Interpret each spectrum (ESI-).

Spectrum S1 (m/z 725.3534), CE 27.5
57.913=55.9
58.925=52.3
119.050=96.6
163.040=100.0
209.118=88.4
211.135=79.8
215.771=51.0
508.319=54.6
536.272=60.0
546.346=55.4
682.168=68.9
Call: No confident match or formula.

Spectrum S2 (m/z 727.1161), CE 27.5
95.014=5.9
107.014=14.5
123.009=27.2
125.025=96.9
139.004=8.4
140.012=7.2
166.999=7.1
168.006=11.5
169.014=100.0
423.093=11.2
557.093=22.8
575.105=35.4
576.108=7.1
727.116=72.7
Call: Composition C33H27O19-; not identified further.
Peaks:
95.014 = C5H3O2-
125.025 = C6H5O3-
168.006 = C7H4O5-•
169.014 = C7H5O5-
423.093 = C19H19O11-
557.093 = C26H21O14-
575.105 = C26H23O15-
727.116 = C33H27O19- (precursor)

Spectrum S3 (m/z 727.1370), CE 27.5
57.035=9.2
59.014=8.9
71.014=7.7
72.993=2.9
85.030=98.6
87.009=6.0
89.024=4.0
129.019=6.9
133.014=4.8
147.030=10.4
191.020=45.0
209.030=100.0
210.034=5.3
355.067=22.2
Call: Likely formula C30H32O21 ([M-H]-, ion C30H31O21-).
Peaks:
57.035 = C3H5O-
59.014 = C2H3O2-
71.014 = C3H3O2-
85.030 = C4H5O2-
87.009 = C3H3O3-
89.024 = C3H5O3-
129.019 = C5H5O4-
133.014 = C4H5O5-
147.030 = C5H7O5-
191.020 = C6H7O7-
209.030 = C6H9O8-
355.067 = C15H15O10-

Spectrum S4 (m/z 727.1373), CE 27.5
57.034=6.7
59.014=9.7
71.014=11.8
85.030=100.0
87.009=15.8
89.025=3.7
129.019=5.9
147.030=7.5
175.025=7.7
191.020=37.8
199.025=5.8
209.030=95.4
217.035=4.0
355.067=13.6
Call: Likely formula C30H32O21 ([M-H]-, ion C30H31O21-).
Peaks:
57.034 = C3H5O-
59.014 = C2H3O2-
71.014 = C3H3O2-
85.030 = C4H5O2-
87.009 = C3H3O3-
129.019 = C5H5O4-
147.030 = C5H7O5-
175.025 = C6H7O6-
191.020 = C6H7O7-
199.025 = C8H7O6-
209.030 = C6H9O8-
217.035 = C8H9O7-
355.067 = C15H15O10-

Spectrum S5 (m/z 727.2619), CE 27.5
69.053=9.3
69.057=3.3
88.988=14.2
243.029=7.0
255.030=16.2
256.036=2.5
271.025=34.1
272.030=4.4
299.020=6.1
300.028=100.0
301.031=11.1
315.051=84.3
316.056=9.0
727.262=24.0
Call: No annotation.

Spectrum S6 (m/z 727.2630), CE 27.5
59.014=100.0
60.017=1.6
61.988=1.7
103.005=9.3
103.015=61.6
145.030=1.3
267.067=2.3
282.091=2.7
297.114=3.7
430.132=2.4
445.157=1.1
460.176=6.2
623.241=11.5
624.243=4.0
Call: Unknown.

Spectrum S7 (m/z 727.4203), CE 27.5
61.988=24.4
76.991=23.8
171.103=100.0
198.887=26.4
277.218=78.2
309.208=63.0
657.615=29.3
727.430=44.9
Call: Not annotated.

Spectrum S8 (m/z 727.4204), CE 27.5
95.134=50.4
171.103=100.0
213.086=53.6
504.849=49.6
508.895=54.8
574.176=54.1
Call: Not annotated.

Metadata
Species named by the depositors: Persicaria chinensis
Acquired on: Q Exactive
Dataset: Reference metabolome of Persicaria chinensis, several tissues, redundant spectra removed
